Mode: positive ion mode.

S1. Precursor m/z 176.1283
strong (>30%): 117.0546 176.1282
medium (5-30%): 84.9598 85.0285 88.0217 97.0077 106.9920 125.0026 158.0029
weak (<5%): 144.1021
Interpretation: Composition C8H18NO3+; not identified further. RT 0.8 min.
Peaks:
176.1282 = C8H18NO3+ (precursor)
144.1021 = C7H14NO2+ (loss of CH4O)
117.0546 = C5H9O3+ (loss of C3H9N)
85.0285 = C4H5O2+ (loss of C4H13NO)

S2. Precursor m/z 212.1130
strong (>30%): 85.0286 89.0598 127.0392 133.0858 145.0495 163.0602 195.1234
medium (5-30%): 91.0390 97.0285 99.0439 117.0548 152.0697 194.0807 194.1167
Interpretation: C7H18NO6+; most likely C7H14O6 as [M+NH4]+. No structure assigned. RT 0.9 min.
Peaks:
163.0602 = C6H11O5+ (loss of CH7NO)
145.0495 = C6H9O4+ (loss of CH9NO2)
133.0858 = C6H13O3+ (loss of CH5NO3)
127.0392 = C6H7O3+ (loss of CH11NO3)
117.0548 = C5H9O3+ (loss of C2H9NO3)
99.0439 = C5H7O2+
97.0285 = C5H5O2+
91.0390 = C3H7O3+
89.0598 = C4H9O2+
85.0286 = C4H5O2+

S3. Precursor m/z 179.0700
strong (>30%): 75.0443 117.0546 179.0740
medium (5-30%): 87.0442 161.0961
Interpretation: Tentative composition C10H11O3+. This ion alone may not settle the call. RT 0.9 min.
Peaks:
87.0442 = C4H7O2+ (loss of C6H4O)
75.0443 = C3H7O2+

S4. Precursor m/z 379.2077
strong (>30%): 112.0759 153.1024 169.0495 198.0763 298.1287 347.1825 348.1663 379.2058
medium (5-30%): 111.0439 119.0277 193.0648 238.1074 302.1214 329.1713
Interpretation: Composition C16H31N2O8+; not identified further. This ion alone may not settle the call. RT 1.2 min.
Peaks:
379.2058 = C16H31N2O8+ (precursor)
348.1663 = C15H26NO8+ (loss of CH5N)
347.1825 = C15H27N2O7+ (loss of CH4O)
329.1713 = C15H25N2O6+ (loss of CH6O2)
298.1287 = C14H20NO6+ (loss of C2H11NO2)
198.0763 = C9H12NO4+
193.0648 = C14H9O+
169.0495 = C8H9O4+
153.1024 = C8H13N2O+
112.0759 = C6H10NO+
111.0439 = C6H7O2+

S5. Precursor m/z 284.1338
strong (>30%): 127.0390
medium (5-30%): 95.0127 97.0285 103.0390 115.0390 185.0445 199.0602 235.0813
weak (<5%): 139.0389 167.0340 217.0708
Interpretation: C10H22NO8+; most likely C10H18O8 as [M+NH4]+. No structure assigned. RT 1.4 min.
Candidates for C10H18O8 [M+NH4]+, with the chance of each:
COC(=O)C1(OC)CC(O)C(O)C(C(O)CO)O1 (in silico) (0.16)
COC1(C(=O)O)CC(O)CC(C(O)C(O)CO)O1 (0.04)
none of these (0.80)
Peaks:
235.0813 = C9H15O7+ (loss of CH7NO)
217.0708 = C9H13O6+ (loss of CH9NO2)
199.0602 = C9H11O5+ (loss of CH11NO3)
185.0445 = C8H9O5+ (loss of C2H13NO3)
167.0340 = C8H7O4+
139.0389 = C7H7O3+
127.0390 = C6H7O3+
115.0390 = C5H7O3+
103.0390 = C4H7O3+
97.0285 = C5H5O2+
95.0127 = C5H3O2+

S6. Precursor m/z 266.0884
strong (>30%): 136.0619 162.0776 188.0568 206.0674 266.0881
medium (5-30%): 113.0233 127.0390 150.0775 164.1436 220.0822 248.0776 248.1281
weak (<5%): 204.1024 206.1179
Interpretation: C10H12N5O4+; most likely C10H11N5O4 as [M+H]+. No structure assigned. RT 2.1 min.
Peaks:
266.0881 = C10H12N5O4+ (precursor)
248.0776 = C10H10N5O3+ (loss of H2O)
220.0822 = C9H10N5O2+ (loss of CH2O2)
206.0674 = C8H8N5O2+ (loss of C2H4O2)
188.0568 = C8H6N5O+ (loss of C2H6O3)
162.0776 = C7H8N5+
150.0775 = C6H8N5+
136.0619 = C5H6N5+
127.0390 = C6H7O3+
113.0233 = C5H5O3+

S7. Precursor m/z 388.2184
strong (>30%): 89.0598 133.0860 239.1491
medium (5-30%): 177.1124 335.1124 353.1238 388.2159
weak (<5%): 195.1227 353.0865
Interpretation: C15H34NO10+; most likely C15H30O10 as [M+NH4]+. No structure assigned. RT 2.5 min.
Peaks:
388.2159 = C15H34NO10+ (precursor)
239.1491 = C10H23O6+
195.1227 = C8H19O5+
177.1124 = C8H17O4+
133.0860 = C6H13O3+
89.0598 = C4H9O2+

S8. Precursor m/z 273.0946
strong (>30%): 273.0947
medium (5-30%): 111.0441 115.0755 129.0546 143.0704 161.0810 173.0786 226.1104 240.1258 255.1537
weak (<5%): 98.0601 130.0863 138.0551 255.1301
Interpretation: C10H18NaO7+; most likely C10H18O7 as [M+Na]+. No structure assigned. This ion alone may not settle the call. RT 2.7 min.
Peaks:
273.0947 = C10H18NaO7+ (precursor)
173.0786 = C6H14NaO4+
161.0810 = C7H13O4+
143.0704 = C7H11O3+
129.0546 = C6H9O3+
115.0755 = C6H11O2+
111.0441 = C6H7O2+

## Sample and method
Source given for the study: environmental samples
MS platform: Q Exactive
Preparation in this study: Water samples extracted by solid-phase extraction (PPL), analyzed by LC-MS/MS on a Q Exactive, positive-mode data-dependent acquisition.
Material: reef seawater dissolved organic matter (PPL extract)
Extract: solid-phase extraction (PPL)
Setting: coral reef, Moorea
Project: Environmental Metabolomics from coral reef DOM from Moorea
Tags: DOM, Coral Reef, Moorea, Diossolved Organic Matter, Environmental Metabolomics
